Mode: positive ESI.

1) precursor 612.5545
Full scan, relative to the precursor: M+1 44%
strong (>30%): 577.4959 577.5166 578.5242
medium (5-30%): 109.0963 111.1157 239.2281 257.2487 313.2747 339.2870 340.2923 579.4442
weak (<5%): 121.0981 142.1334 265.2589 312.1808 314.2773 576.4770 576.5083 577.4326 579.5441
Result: Head-group and chain ions give diacylglycerol: DG 16:0_18:1, C37H70O5, [M+NH4]+. Double-bond positions are not determined. RT 5.8 min. Collision energy 20.
Assigned peaks: 257.2487 = C16H33O2+ | 313.2747 = C19H37O3+ | 577.5166 = C37H69O4+

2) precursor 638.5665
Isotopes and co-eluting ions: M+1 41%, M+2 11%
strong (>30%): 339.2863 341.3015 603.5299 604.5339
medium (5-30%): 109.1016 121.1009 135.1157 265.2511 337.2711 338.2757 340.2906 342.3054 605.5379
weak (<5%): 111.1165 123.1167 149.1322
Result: DG 36:2, C39H72O5, [M+NH4]+; diacylglycerol by its class-specific fragments. RT 5.8 min. Collision energy 20.
Assigned peaks: 109.1016 = C8H13+ | 265.2511 = C18H33O+

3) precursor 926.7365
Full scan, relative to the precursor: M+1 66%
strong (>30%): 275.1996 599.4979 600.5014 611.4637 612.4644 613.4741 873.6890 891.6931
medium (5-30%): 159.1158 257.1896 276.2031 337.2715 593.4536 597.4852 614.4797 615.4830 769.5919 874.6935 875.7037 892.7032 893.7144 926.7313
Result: The ion is C57H100NO8+. Likely class: Glycerolipids. Confidence 0.99. RT 5.8 min. Collision energy 20.
Assigned peaks: 257.1896 = C18H25O+ | 275.1996 = C18H27O2+ | 593.4536 = C39H61O4+ | 597.4852 = C39H65O4+ | 611.4637 = C39H63O5+ | 615.4830 = C35H67O8+ | 874.6935 = C56H92NO6+ | 875.7037 = C56H93NO6+• | 892.7032 = C56H94NO7+ | 893.7144 = C56H95NO7+•

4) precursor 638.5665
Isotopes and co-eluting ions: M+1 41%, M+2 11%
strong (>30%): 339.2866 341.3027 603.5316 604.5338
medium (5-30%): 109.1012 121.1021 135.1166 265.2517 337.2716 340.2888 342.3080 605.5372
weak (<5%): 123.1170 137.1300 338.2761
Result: The ion is C39H76NO5+. Likely class: Glycerolipids. Confidence 1.00. RT 5.8 min. Collision energy 20.
Assigned peaks: 109.1012 = C8H13+ | 265.2517 = C18H33O+ | 603.5316 = C39H71O4+

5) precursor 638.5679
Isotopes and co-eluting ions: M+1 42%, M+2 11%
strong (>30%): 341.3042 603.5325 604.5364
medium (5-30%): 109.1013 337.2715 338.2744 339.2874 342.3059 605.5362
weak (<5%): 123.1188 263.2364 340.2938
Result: [M+NH4]+ of DG 36:2, C39H72O5 (rule-based lipid annotation). Sum composition; the individual chains are not resolved. RT 5.8 min. Collision energy 20.
Assigned peaks: 109.1013 = C8H13+ | 339.2874 = C21H39O3+ | 341.3042 = C21H41O3+ | 603.5325 = C39H71O4+

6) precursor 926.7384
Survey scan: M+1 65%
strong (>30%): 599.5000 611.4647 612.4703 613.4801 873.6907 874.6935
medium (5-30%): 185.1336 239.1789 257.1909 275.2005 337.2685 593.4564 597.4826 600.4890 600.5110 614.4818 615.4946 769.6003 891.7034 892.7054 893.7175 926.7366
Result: The ion is C57H100NO8+. Likely class: Glycerolipids. Confidence 0.99. RT 5.8 min. Collision energy 20.
Assigned peaks: 185.1336 = C14H17+ | 239.1789 = C18H23+ | 257.1909 = C18H25O+ | 275.2005 = C18H27O2+ | 593.4564 = C39H61O4+ | 599.5000 = C39H67O4+ | 600.5110 = C39H68O4+• | 611.4647 = C39H63O5+ | 613.4801 = C39H65O5+ | 615.4946 = C39H67O5+ | 769.6003 = C48H81O7+ | 874.6935 = C56H92NO6+ | 891.7034 = C57H95O7+ | 892.7054 = C56H94NO7+ | 926.7366 = C57H100NO8+ precursor

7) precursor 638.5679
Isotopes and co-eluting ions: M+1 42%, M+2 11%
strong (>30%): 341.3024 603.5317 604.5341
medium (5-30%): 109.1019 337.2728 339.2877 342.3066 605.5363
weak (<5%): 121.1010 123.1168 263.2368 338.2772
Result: Fragments are those of a diacylglycerol. Mass fits DG 36:2, C39H72O5, as [M+NH4]+. Only the total of carbons and double bonds is known. RT 5.8 min. Collision energy 20.
Assigned peaks: 109.1019 = C8H13+ | 337.2728 = C21H37O3+ | 339.2877 = C21H39O3+ | 603.5317 = C39H71O4+

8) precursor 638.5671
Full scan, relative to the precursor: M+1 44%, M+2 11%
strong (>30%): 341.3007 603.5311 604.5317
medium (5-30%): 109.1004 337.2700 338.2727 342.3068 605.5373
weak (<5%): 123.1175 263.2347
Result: The ion is C39H76NO5+. Likely class: Glycerolipids. Confidence 1.00. RT 5.9 min. Collision energy 20.
Assigned peaks: 109.1004 = C8H13+ | 603.5311 = C39H71O4+

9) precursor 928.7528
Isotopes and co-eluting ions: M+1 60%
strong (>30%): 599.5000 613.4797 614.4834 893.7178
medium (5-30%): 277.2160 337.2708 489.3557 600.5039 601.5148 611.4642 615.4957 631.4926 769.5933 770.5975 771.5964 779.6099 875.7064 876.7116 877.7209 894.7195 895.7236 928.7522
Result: The ion is C57H102NO8+. Confidence 0.97. RT 5.9 min. Collision energy 20.
Assigned peaks: 277.2160 = C18H29O2+ | 489.3557 = C30H49O5+ | 599.5000 = C39H67O4+ | 611.4642 = C39H63O5+ | 613.4797 = C39H65O5+ | 615.4957 = C39H67O5+ | 631.4926 = C39H67O6+ | 769.5933 = C48H81O7+ | 770.5975 = C47H80NO7+ | 876.7116 = C56H94NO6+ | 893.7178 = C57H97O7+ | 894.7195 = C56H96NO7+ | 928.7522 = C57H102NO8+ precursor

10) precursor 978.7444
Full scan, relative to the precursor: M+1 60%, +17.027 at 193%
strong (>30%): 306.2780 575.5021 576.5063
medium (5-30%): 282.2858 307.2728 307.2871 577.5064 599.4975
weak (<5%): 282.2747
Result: Likely formula C57H104NO9P ([M+H]+, ion C57H105NO9P+). Likely class: Glycerophospholipids. Confidence 0.98. RT 5.9 min. Collision energy 20.
Structure candidates for C57H104NO9P [M+H]+, most likely first: CCCCCC=CCC=CCCCCCCCC(=O)NCCOP(=O)(O)OCC(COC(=O)CCCCCCCCCCCCCCC)OC(=O)CCCCCCCC=CCC=CCCCCC: 0.45 | CCCCCC=CCC=CCCCCCCCC(=O)NCCOP(=O)(O)OCC(COC(=O)CCCCCCCC=CCC=CCCCCC)OC(=O)CCCCCCCCCCCCCCC: 0.25 | none of these: 0.30
Assigned peaks: 306.2780 = C20H36NO+ | 575.5021 = C37H67O4+

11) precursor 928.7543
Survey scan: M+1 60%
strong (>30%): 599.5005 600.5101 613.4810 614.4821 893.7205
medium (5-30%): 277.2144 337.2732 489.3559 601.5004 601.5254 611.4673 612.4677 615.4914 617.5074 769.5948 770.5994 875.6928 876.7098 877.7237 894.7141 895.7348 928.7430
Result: The ion is C57H102NO8+. Confidence 0.97. RT 6.0 min. Collision energy 20.
Assigned peaks: 337.2732 = C21H37O3+ | 489.3559 = C30H49O5+ | 599.5005 = C39H67O4+ | 600.5101 = C39H68O4+• | 601.5004 = C35H69O7+ | 611.4673 = C39H63O5+ | 613.4810 = C39H65O5+ | 769.5948 = C48H81O7+ | 876.7098 = C56H94NO6+ | 893.7205 = C57H97O7+ | 894.7141 = C56H96NO7+

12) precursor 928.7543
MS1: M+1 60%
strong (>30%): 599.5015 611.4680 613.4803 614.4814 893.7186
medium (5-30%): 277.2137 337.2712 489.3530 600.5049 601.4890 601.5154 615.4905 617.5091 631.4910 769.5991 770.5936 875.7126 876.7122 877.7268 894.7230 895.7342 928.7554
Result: The ion is C57H102NO8+. Confidence 0.97. RT 6.0 min. Collision energy 20.
Assigned peaks: 489.3530 = C37H45+ | 599.5015 = C39H67O4+ | 601.5154 = C39H69O4+ | 611.4680 = C39H63O5+ | 613.4803 = C39H65O5+ | 631.4910 = C39H67O6+ | 769.5991 = C48H81O7+ | 770.5936 = C47H80NO7+ | 875.7126 = C57H95O6+ | 876.7122 = C56H94NO6+ | 893.7186 = C57H97O7+ | 894.7230 = C56H96NO7+ | 928.7554 = C57H102NO8+ precursor

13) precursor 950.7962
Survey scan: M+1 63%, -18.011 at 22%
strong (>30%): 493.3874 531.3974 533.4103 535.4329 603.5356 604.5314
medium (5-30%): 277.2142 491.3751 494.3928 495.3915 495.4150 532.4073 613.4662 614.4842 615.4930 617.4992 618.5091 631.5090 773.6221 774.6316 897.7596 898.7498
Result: Tentative composition C57H108NO9+. Confidence 0.57. RT 6.0 min. Collision energy 20.
Assigned peaks: 491.3751 = C30H51O5+ | 493.3874 = C30H53O5+ | 494.3928 = C37H50+• | 533.4103 = C32H55NO5+• | 535.4329 = C33H59O5+ | 603.5356 = C39H71O4+ | 604.5314 = C38H70NO4+ | 613.4662 = C35H65O8+ | 617.4992 = C35H69O8+ | 618.5091 = C38H68NO5+ | 897.7596 = C57H101O7+ | 898.7498 = C56H100NO7+

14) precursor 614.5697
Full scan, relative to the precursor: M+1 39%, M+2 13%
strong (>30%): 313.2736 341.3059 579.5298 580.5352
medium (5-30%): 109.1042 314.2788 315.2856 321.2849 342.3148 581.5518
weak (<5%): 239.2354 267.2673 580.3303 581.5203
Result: Lipid: DG 16:0_18:0 (C37H72O5, [M+NH4]+). The spectrum gives chain length, not branching or attachment site. RT 6.0 min. Collision energy 20.
Assigned peaks: 267.2673 = C18H35O+ | 313.2736 = C19H37O3+ | 341.3059 = C21H41O3+

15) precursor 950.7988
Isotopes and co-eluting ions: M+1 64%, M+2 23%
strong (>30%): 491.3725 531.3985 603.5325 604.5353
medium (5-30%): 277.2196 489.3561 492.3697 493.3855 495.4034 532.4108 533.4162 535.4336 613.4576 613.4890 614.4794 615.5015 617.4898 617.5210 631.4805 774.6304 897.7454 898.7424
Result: Ion C57H108NO9+; neutral C57H104O9, RDBE 6; structure open. RT 6.0 min. Collision energy 20.
Assigned peaks: 489.3561 = C30H49O5+ | 491.3725 = C30H51O5+ | 492.3697 = C29H50NO5+ | 493.3855 = C37H49+ | 495.4034 = C30H55O5+ | 532.4108 = C33H56O5+• | 535.4336 = C33H59O5+ | 603.5325 = C39H71O4+ | 613.4576 = C34H63NO8+• | 631.4805 = C35H67O9+

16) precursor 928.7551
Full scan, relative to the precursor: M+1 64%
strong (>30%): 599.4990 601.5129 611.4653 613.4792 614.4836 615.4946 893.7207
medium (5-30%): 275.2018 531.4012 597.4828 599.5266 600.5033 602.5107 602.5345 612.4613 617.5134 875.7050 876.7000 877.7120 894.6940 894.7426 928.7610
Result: The ion is C57H102NO8+. Likely class: Glycerolipids. Confidence 0.96. RT 6.0 min. Collision energy 20.
Assigned peaks: 275.2018 = C18H27O2+ | 531.4012 = C33H55O5+ | 599.5266 = C36H71O6+ | 602.5345 = C35H72NO6+ | 611.4653 = C39H63O5+ | 612.4613 = C38H62NO5+ | 613.4792 = C39H65O5+ | 615.4946 = C39H67O5+ | 617.5134 = C39H69O5+ | 877.7120 = C56H95NO6+• | 893.7207 = C57H97O7+ | 928.7610 = C57H102NO8+ precursor

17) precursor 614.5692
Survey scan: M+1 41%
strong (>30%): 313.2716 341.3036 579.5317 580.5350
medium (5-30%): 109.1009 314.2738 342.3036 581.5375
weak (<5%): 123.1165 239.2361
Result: Level 3: DG 16:0_18:0 | C37H72O5 | [M+NH4]+. RT 6.1 min. Collision energy 20.
Assigned peaks: 109.1009 = C8H13+ | 341.3036 = C21H41O3+ | 579.5317 = C37H71O4+

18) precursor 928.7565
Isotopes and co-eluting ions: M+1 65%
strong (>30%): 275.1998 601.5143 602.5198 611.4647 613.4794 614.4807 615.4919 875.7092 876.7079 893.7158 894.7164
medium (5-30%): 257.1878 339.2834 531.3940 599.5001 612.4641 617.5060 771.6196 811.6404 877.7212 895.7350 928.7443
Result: The ion is C57H102NO8+. Likely class: Glycerolipids. Confidence 0.98. RT 6.1 min. Collision energy 20.
Assigned peaks: 275.1998 = C18H27O2+ | 531.3940 = C32H53NO5+• | 599.5001 = C39H67O4+ | 611.4647 = C39H63O5+ | 612.4641 = C38H62NO5+ | 613.4794 = C39H65O5+ | 811.6404 = C51H87O7+ | 875.7092 = C57H95O6+ | 876.7079 = C56H94NO6+ | 894.7164 = C56H96NO7+

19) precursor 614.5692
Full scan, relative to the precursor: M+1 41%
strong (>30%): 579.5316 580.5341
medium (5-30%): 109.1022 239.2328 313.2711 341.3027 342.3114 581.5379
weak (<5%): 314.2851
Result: [M+NH4]+ of DG 16:0_18:0, C37H72O5 (rule-based lipid annotation). The spectrum gives chain length, not branching or attachment site. RT 6.1 min. Collision energy 20.
Assigned peaks: 109.1022 = C8H13+ | 579.5316 = C37H71O4+

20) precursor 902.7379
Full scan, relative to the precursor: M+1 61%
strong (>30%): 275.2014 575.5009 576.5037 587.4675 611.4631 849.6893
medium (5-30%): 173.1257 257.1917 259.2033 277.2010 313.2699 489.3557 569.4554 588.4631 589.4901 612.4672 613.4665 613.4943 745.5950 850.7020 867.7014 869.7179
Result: The ion is C55H100NO8+. Likely class: Glycerolipids. Confidence 0.98. RT 6.1 min. Collision energy 20.
Assigned peaks: 275.2014 = C18H27O2+ | 277.2010 = C14H29O5+ | 489.3557 = C30H49O5+ | 569.4554 = C37H61O4+ | 575.5009 = C37H67O4+ | 587.4675 = C37H63O5+ | 588.4631 = C36H62NO5+ | 613.4665 = C35H65O8+ | 745.5950 = C46H81O7+ | 850.7020 = C55H94O6+•

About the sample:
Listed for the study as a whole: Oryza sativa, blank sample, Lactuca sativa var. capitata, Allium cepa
Acquired on: Waters Xevo G2 Q-Tof
Sample metadata: organism: Glycine max; tissue: seed
Title: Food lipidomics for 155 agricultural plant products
